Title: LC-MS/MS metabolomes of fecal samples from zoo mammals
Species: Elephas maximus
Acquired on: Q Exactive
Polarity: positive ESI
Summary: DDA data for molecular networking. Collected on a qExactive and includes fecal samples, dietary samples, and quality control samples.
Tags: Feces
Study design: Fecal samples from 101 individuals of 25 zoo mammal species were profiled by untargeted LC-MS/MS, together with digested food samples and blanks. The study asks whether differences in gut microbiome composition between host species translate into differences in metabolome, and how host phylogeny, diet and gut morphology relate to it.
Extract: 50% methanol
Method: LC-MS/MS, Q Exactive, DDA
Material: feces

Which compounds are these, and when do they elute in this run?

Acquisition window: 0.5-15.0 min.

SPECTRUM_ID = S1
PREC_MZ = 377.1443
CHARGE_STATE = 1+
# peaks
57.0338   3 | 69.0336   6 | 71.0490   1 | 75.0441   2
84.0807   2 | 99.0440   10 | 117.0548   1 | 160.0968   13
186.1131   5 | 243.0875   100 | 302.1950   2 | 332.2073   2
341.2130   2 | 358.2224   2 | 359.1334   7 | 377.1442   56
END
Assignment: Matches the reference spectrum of Riboflavin. Formula C17H20N4O6, ion [M+H]+, structure Cc1cc2nc3c(=O)[nH]c(=O)nc-3n(CC(O)C(O)C(O)CO)c2cc1C. Regioisomers cannot be ruled out by MS2. RT = 183 s.
Assigned peaks: 377.1442 C17H21N4O6+ (precursor); 243.0875 C12H11N4O2+ (piece *n1c2nc(=O)[nH]c(=O)c-2nc2cc(C)c(C)cc21); 117.0548 C5H9O3+; 99.0440 C5H7O2+; 75.0441 C3H7O2+; 71.0490 C4H7O+; 69.0336 C4H5O+; 57.0338 C3H5O+

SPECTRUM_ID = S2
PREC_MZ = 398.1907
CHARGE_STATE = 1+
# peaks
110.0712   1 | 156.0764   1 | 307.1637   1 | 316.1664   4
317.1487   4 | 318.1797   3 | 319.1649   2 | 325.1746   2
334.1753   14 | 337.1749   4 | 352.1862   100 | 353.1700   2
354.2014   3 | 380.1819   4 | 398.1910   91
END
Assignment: Best ion formula, uncertain: C18H28N3O7+. Confidence 0.64. RT = 173 s.
Assigned peaks: 398.1910 C18H28N3O7+ (precursor); 380.1819 C18H26N3O6+ (loss of H2O); 352.1862 C17H26N3O5+ (loss of CH2O2); 334.1753 C17H24N3O4+ (loss of CH2O2 + H2O); 316.1664 C17H22N3O3+ (loss of CH6O4)

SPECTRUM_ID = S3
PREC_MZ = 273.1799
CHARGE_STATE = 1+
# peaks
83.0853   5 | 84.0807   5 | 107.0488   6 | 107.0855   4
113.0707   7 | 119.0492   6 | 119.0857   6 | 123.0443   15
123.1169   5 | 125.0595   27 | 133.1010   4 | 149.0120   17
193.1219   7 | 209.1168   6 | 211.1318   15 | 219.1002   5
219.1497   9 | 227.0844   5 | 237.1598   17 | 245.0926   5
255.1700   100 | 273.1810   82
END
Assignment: Best ion formula, uncertain: C13H25N2O4+. Confidence 0.61. RT = 185 s.
Assigned peaks: 273.1810 C13H25N2O4+ (precursor); 255.1700 C13H23N2O3+ (loss of H2O); 237.1598 C13H21N2O2+ (loss of 2 H2O); 219.1497 C13H19N2O+ (loss of 3 H2O); 211.1318 C12H19O3+ (loss of CH6N2O); 209.1168 C12H17O3+ (loss of CH8N2O); 193.1219 C12H17O2+ (loss of CH8N2O2); 133.1010 C10H13+; 125.0595 C7H9O2+; 123.1169 C9H15+; 123.0443 C7H7O2+; 119.0857 C9H11+; 119.0492 C8H7O+; 113.0707 C5H9N2O+; 107.0855 C8H11+; 107.0488 C7H7O+; 84.0807 C5H10N+; 83.0853 C6H11+

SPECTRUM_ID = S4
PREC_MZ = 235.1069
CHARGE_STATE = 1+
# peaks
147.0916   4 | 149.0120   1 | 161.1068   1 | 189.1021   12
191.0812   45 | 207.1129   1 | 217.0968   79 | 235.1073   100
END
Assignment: The ion is C12H15N2O3+. Confidence 1.00. RT = 212 s.
Assigned peaks: 235.1073 C12H15N2O3+ (precursor); 217.0968 C12H13N2O2+ (loss of H2O); 191.0812 C10H11N2O2+ (loss of C2H4O); 189.1021 C11H13N2O+ (loss of CH2O2); 147.0916 C9H11N2+ (loss of C3H4O3)

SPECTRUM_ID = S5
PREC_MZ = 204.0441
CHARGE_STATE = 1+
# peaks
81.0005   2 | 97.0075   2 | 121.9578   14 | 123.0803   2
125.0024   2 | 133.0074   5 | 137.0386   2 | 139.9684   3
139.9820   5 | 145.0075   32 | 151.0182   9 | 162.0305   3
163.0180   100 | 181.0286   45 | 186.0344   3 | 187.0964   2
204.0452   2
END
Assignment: The ion is C14H6NO+. May be an in-source fragment. Confidence 0.93. RT = 203 s

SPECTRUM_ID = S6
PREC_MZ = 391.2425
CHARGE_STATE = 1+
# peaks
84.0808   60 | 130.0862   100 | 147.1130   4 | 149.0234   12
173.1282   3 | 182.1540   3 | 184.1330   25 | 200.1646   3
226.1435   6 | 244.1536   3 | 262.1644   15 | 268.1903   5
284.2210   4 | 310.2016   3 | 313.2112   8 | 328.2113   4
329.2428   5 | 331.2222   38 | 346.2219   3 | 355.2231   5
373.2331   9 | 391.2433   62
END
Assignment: C18H35N2O7+; most likely C18H34N2O7 as [M+H]+. No structure assigned. Confidence 0.99. RT = 163 s.
Assigned peaks: 391.2433 C18H35N2O7+ (precursor); 373.2331 C18H33N2O6+ (loss of H2O); 355.2231 C18H31N2O5+ (loss of 2 H2O); 331.2222 C16H31N2O5+ (loss of C2H4O2); 329.2428 C17H33N2O4+ (loss of CH2O3); 313.2112 C16H29N2O4+ (loss of C2H6O3); 284.2210 C16H30NO3+; 268.1903 C15H26NO3+; 262.1644 C12H24NO5+; 226.1435 C12H20NO3+; 184.1330 C10H18NO2+; 149.0234 C8H5O3+; 147.1130 C6H15N2O2+; 130.0862 C6H12NO2+; 84.0808 C5H10N+

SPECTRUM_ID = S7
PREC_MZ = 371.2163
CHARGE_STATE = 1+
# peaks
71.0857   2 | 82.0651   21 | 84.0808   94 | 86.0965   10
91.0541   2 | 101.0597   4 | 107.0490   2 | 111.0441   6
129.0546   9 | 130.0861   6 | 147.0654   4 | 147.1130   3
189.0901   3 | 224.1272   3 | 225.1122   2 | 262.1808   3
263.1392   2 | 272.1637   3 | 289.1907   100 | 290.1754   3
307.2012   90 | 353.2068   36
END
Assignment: The ion is C18H31N2O6+. Confidence 0.99. RT = 196 s.
Assigned peaks: 353.2068 C18H29N2O5+ (loss of H2O); 307.2012 C17H27N2O3+ (loss of CH2O2 + H2O); 289.1907 C17H25N2O2+ (loss of CH6O4); 147.0654 C6H11O4+; 130.0861 C6H12NO2+; 129.0546 C6H9O3+; 111.0441 C6H7O2+; 101.0597 C5H9O2+; 86.0965 C5H12N+; 84.0808 C5H10N+; 82.0651 C5H8N+

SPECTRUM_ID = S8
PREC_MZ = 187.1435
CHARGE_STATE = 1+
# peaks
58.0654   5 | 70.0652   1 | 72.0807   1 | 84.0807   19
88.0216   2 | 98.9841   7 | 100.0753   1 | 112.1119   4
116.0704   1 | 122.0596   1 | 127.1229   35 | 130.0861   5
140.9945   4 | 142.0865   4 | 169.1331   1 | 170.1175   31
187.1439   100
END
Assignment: C9H19N2O2+; most likely C9H18N2O2 as [M+H]+. No structure assigned. Confidence 0.95. RT = 38 s.
Chance of each structure for C9H18N2O2 [M+H]+: 44% 2-[1-(3-aminopropyl)pyrrolidin-2-yl]acetic acid, NCCCN1CCCC1CC(=O)O; 56% other
Assigned peaks: 187.1439 C9H19N2O2+ (precursor); 170.1175 C9H16NO2+ (loss of NH3); 142.0865 C7H12NO2+ (loss of C2H7N); 130.0861 C6H12NO2+ (loss of C3H7N); 127.1229 C7H15N2+ (loss of C2H4O2); 116.0704 C5H10NO2+ (loss of C4H9N); 112.1119 C7H14N+ (loss of C2H5NO2); 84.0807 C5H10N+; 58.0654 C3H8N+

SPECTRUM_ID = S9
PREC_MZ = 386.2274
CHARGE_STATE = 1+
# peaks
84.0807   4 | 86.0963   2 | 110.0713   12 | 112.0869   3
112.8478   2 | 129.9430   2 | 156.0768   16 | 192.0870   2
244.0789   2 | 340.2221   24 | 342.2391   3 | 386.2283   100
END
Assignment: Best ion formula, uncertain: C18H32N3O6+. Confidence 0.62. RT = 162 s.
Assigned peaks: 386.2283 C18H32N3O6+ (precursor); 342.2391 C17H32N3O4+ (loss of CO2); 340.2221 C17H30N3O4+ (loss of CH2O2); 192.0870 C7H14NO5+; 156.0768 C6H10N3O2+; 112.0869 C5H10N3+; 110.0713 C5H8N3+; 86.0963 C5H12N+; 84.0807 C5H10N+

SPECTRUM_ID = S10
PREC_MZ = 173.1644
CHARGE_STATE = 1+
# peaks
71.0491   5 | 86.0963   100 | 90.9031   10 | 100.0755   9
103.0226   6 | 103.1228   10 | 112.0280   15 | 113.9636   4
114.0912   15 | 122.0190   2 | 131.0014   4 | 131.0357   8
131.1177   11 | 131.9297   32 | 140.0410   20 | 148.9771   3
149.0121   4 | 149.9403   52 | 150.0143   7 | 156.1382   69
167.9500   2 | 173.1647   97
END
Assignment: C9H21N2O+; most likely C9H20N2O as [M+H]+. No structure assigned. Confidence 0.93. RT = 133 s.
Assigned peaks: 173.1647 C9H21N2O+ (precursor); 156.1382 C9H18NO+ (loss of NH3); 131.1177 C6H15N2O+ (loss of C3H6); 114.0912 C6H12NO+ (loss of C3H9N); 103.1228 C5H15N2+ (loss of C4H6O); 100.0755 C5H10NO+ (loss of C4H11N); 86.0963 C5H12N+ (loss of C4H9NO); 71.0491 C4H7O+

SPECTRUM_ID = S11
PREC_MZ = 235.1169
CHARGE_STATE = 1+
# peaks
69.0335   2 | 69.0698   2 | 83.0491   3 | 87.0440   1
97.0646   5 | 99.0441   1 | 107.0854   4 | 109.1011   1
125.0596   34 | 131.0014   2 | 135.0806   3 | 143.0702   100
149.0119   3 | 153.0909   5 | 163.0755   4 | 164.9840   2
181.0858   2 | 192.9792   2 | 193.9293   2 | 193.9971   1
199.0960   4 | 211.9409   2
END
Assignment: C10H19O6+; most likely C10H18O6 as [M+H]+. No structure assigned. Confidence 0.99. RT = 159 s.
Assigned peaks: 153.0909 C9H13O2+ (loss of CH6O4); 143.0702 C7H11O3+ (loss of C3H8O3); 125.0596 C7H9O2+; 107.0854 C8H11+; 97.0646 C6H9O+

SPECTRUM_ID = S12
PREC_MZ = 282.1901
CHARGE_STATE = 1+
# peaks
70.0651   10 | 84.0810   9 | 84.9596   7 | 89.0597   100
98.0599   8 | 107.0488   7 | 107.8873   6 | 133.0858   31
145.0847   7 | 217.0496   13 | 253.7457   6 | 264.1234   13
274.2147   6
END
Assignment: The ion is C12H28NO6+. Confidence 0.94. RT = 165 s.
Assigned peaks: 133.0858 C6H13O3+; 107.0488 C7H7O+; 98.0599 C5H8NO+; 89.0597 C4H9O2+; 84.0810 C5H10N+; 70.0651 C4H8N+

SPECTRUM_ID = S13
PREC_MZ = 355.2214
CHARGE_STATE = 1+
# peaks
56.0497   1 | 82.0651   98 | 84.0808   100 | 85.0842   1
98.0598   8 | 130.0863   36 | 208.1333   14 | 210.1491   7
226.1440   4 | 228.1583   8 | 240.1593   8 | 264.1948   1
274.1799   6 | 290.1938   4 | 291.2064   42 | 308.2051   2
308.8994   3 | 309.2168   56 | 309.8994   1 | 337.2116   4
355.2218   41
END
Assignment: Best ion formula, uncertain: C18H31N2O5+. Another ion of the same compound would help confirm this. Confidence 0.85. RT = 196 s.
Assigned peaks: 355.2218 C18H31N2O5+ (precursor); 309.2168 C17H29N2O3+ (loss of CH2O2); 291.2064 C17H27N2O2+ (loss of CH2O2 + H2O); 274.1799 C17H24NO2+ (loss of CH7NO3); 240.1593 C13H22NO3+; 228.1583 C12H22NO3+; 226.1440 C12H20NO3+; 210.1491 C12H20NO2+; 208.1333 C12H18NO2+; 130.0863 C6H12NO2+; 98.0598 C5H8NO+; 84.0808 C5H10N+; 82.0651 C5H8N+

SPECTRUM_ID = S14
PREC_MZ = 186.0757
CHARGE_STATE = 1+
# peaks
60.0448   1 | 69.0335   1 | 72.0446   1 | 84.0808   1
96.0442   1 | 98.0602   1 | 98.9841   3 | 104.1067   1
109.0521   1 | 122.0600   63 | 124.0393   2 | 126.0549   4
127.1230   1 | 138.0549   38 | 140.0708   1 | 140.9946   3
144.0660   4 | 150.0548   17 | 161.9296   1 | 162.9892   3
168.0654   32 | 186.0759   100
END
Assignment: C8H12NO4+; most likely C8H11NO4 as [M+H]+. No structure assigned. Confidence 0.78. RT = 40 s.
Assigned peaks: 186.0759 C8H12NO4+ (precursor); 168.0654 C8H10NO3+ (loss of H2O); 150.0548 C8H8NO2+ (loss of 2 H2O); 144.0660 C6H10NO3+ (loss of C2H2O); 138.0549 C7H8NO2+ (loss of CH4O2); 126.0549 C6H8NO2+ (loss of C2H4O2); 122.0600 C7H8NO+ (loss of CH2O2 + H2O)

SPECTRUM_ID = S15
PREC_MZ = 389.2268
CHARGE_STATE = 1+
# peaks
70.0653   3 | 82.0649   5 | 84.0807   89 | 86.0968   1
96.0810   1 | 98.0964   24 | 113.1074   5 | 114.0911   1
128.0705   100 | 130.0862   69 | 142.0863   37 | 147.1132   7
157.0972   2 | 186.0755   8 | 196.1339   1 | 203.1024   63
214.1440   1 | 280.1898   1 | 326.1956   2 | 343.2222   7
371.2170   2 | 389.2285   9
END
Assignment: C18H33N2O7+; most likely C18H32N2O7 as [M+H]+. No structure assigned. Confidence 0.95. RT = 166 s.
Assigned peaks: 389.2285 C18H33N2O7+ (precursor); 343.2222 C17H31N2O5+ (loss of CH2O2); 203.1024 C8H15N2O4+; 186.0755 C8H12NO4+; 147.1132 C6H15N2O2+; 142.0863 C7H12NO2+; 130.0862 C6H12NO2+; 128.0705 C6H10NO2+; 113.1074 C6H13N2+; 98.0964 C6H12N+; 84.0807 C5H10N+; 82.0649 C5H8N+

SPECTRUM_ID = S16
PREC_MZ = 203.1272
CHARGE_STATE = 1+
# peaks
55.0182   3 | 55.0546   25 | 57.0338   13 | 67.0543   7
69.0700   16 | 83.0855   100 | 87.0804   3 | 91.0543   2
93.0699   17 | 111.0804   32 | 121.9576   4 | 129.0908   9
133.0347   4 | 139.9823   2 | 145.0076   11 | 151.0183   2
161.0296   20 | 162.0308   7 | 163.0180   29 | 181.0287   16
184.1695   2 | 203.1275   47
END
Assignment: The ion is C10H19O4+. Confidence 1.00. RT = 180 s.
Chance of each structure: 11% O=C(CCCCCCO)OCC(O)CO as [M+H-H2O]+ (in silico); 4% 2,3-dihydroxypropyl hept-4-enoate, CCC=CCCC(=O)OCC(O)CO as [M+H]+; 85% other
Assigned peaks: 203.1275 C10H19O4+ (precursor); 129.0908 C7H13O2+ (loss of C3H6O2); 111.0804 C7H11O+ (loss of C3H8O3); 93.0699 C7H9+; 83.0855 C6H11+; 69.0700 C5H9+; 67.0543 C5H7+; 57.0338 C3H5O+; 55.0546 C4H7+

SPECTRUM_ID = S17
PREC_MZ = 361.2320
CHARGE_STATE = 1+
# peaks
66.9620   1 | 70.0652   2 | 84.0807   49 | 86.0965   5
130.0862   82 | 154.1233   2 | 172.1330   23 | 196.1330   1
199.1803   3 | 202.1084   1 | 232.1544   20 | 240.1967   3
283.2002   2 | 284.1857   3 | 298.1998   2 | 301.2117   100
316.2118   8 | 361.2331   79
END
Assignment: C17H33N2O6+; most likely C17H32N2O6 as [M+H]+. No structure assigned. Confidence 0.94. RT = 161 s.
Assigned peaks: 361.2331 C17H33N2O6+ (precursor); 316.2118 C16H30NO5+ (loss of CH3NO); 301.2117 C15H29N2O4+ (loss of C2H4O2); 232.1544 C11H22NO4+; 172.1330 C9H18NO2+; 130.0862 C6H12NO2+; 86.0965 C5H12N+; 84.0807 C5H10N+

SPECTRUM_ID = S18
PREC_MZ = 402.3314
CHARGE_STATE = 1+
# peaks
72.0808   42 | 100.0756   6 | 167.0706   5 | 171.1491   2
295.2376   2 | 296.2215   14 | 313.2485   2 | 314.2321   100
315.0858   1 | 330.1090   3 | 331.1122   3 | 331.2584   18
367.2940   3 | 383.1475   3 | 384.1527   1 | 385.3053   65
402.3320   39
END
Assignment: C21H44N3O4+; most likely C21H43N3O4 as [M+H]+. No structure assigned. Confidence 0.93. RT = 208 s.
Chance of each structure for C21H43N3O4 [M+H]+: 7% NCCCCNCCCNC(=O)CC(O)CCCCCCCCCCC(=O)O (in silico); 4% NCCCNCCCCNC(=O)CC(O)CCCCCCCCCCC(=O)O (in silico); 89% other
Assigned peaks: 402.3320 C21H44N3O4+ (precursor); 385.3053 C21H41N2O4+ (loss of NH3); 331.2584 C17H35N2O4+ (loss of C4H9N); 314.2321 C17H32NO4+ (loss of C4H12N2); 167.0706 C9H11O3+; 100.0756 C5H10NO+; 72.0808 C4H10N+

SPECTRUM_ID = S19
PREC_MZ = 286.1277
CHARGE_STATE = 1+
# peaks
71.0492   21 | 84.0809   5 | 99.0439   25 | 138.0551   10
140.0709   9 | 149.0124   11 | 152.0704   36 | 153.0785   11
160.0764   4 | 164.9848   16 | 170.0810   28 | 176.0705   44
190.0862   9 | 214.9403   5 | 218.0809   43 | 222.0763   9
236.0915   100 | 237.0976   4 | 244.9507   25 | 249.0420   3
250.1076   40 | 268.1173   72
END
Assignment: C13H20NO6+; most likely C13H19NO6 as [M+H]+. No structure assigned. Confidence 0.92. RT = 152 s.
Chance of each structure for C13H19NO6 [M+H]+: 10% COC1=C(N2C(=O)CCC2CO)CC(O)(CO)CC1=O; 90% other
Assigned peaks: 268.1173 C13H18NO5+ (loss of H2O); 250.1076 C13H16NO4+ (loss of 2 H2O); 236.0915 C12H14NO4+ (loss of CH6O2); 222.0763 C11H12NO4+ (loss of C2H8O2); 218.0809 C12H12NO3+ (loss of CH8O3); 190.0862 C11H12NO2+ (loss of C2H8O4); 176.0705 C10H10NO2+; 170.0810 C8H12NO3+; 153.0785 C8H11NO2+•; 152.0704 C8H10NO2+; 140.0709 C7H10NO2+; 138.0551 C7H8NO2+; 99.0439 C5H7O2+; 84.0809 C5H10N+; 71.0492 C4H7O+

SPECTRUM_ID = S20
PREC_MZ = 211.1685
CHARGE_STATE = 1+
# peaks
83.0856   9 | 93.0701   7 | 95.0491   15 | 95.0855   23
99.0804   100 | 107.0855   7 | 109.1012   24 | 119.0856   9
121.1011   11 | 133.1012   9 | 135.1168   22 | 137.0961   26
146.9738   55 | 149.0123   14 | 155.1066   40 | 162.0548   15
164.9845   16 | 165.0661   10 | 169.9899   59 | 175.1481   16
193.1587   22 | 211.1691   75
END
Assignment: The ion is C13H23O2+. Confidence 0.99. RT = 177 s.
Assigned peaks: 211.1691 C13H23O2+ (precursor); 193.1587 C13H21O+ (loss of H2O); 175.1481 C13H19+ (loss of 2 H2O); 155.1066 C9H15O2+ (loss of C4H8); 137.0961 C9H13O+ (loss of C4H10O); 135.1168 C10H15+ (loss of C3H8O2); 133.1012 C10H13+ (loss of C3H10O2); 121.1011 C9H13+ (loss of C4H10O2); 109.1012 C8H13+; 107.0855 C8H11+; 99.0804 C6H11O+; 95.0855 C7H11+; 95.0491 C6H7O+; 93.0701 C7H9+; 83.0856 C6H11+

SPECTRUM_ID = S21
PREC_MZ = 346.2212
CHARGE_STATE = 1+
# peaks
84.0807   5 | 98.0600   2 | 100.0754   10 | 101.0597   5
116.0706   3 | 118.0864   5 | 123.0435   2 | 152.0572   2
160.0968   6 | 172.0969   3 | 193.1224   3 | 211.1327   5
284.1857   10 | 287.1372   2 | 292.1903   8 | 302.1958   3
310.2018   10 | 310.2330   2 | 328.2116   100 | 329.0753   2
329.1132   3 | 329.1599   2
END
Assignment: C17H32NO6+; most likely C17H31NO6 as [M+H]+. No structure assigned. Confidence 0.86. RT = 194 s.
Assigned peaks: 328.2116 C17H30NO5+ (loss of H2O); 310.2018 C17H28NO4+ (loss of 2 H2O); 292.1903 C17H26NO3+ (loss of 3 H2O); 284.1857 C15H26NO4+ (loss of C2H6O2); 211.1327 C12H19O3+; 160.0968 C7H14NO3+; 118.0864 C5H12NO2+; 101.0597 C5H9O2+; 100.0754 C5H10NO+; 84.0807 C5H10N+

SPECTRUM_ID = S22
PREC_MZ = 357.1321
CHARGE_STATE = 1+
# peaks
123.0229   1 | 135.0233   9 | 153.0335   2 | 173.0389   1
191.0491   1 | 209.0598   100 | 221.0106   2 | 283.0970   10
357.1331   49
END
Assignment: Best ion formula, uncertain: C20H21O6+. Confidence 0.79. RT = 54 s.
Chance of each structure for C20H20O6 [M+H]+: 13% tert-butyl 2-(9-hydroperoxy-10-oxoanthracen-9-yl)oxyacetate, CC(C)(C)OC(=O)COC1(OO)c2ccccc2C(=O)c2ccccc21; 6% butyl 2-(9-hydroperoxy-10-oxoanthracen-9-yl)oxyacetate, CCCCOC(=O)COC1(OO)c2ccccc2C(=O)c2ccccc21; 4% COc1ccc(-c2ccc3c(c2)COC3=O)c(CC(C)C(=O)O)c1OC; 77% other
Assigned peaks: 357.1331 C20H21O6+ (precursor); 283.0970 C17H15O4+ (loss of C3H6O2); 209.0598 C14H9O2+

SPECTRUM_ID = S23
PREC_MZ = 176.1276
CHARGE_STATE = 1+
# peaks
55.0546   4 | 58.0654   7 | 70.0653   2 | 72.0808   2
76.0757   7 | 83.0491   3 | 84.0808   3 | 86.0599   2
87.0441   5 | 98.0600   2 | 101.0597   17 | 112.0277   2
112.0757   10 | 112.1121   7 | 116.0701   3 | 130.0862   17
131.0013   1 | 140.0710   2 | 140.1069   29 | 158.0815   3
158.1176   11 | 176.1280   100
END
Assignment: C8H18NO3+; most likely C8H17NO3 as [M+H]+. No structure assigned. Confidence 0.95. RT = 43 s.
Chance of each structure for C8H17NO3 [M+H]+: 62% 5-(2-hydroxypropylamino)pentanoic acid, CC(O)CNCCCCC(=O)O; 38% other
Assigned peaks: 176.1280 C8H18NO3+ (precursor); 158.1176 C8H16NO2+ (loss of H2O); 140.1069 C8H14NO+ (loss of 2 H2O); 130.0862 C6H12NO2+ (loss of C2H6O); 116.0701 C5H10NO2+ (loss of C3H8O); 112.1121 C7H14N+ (loss of CH2O2 + H2O); 112.0757 C6H10NO+ (loss of C2H8O2); 101.0597 C5H9O2+ (loss of C3H9NO); 98.0600 C5H8NO+ (loss of C3H10O2); 87.0441 C4H7O2+ (loss of C4H11NO); 86.0599 C4H8NO+ (loss of C4H10O2); 84.0808 C5H10N+ (loss of C3H8O3); 83.0491 C5H7O+ (loss of C3H11NO2); 76.0757 C3H10NO+; 72.0808 C4H10N+; 70.0653 C4H8N+; 58.0654 C3H8N+; 55.0546 C4H7+

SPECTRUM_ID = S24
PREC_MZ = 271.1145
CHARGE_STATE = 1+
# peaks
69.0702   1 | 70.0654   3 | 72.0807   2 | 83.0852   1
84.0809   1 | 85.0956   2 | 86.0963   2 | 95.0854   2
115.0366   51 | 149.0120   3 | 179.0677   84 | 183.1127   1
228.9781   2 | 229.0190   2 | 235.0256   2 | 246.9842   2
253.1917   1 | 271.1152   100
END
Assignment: C11H20NaO6+; most likely C11H20O6 as [M+Na]+. No structure assigned. Confidence 0.99. RT = 158 s.
Assigned peaks: 271.1152 C11H20NaO6+ (precursor); 179.0677 C8H12NaO3+ (loss of C3H8O3); 115.0366 C3H8NaO3+
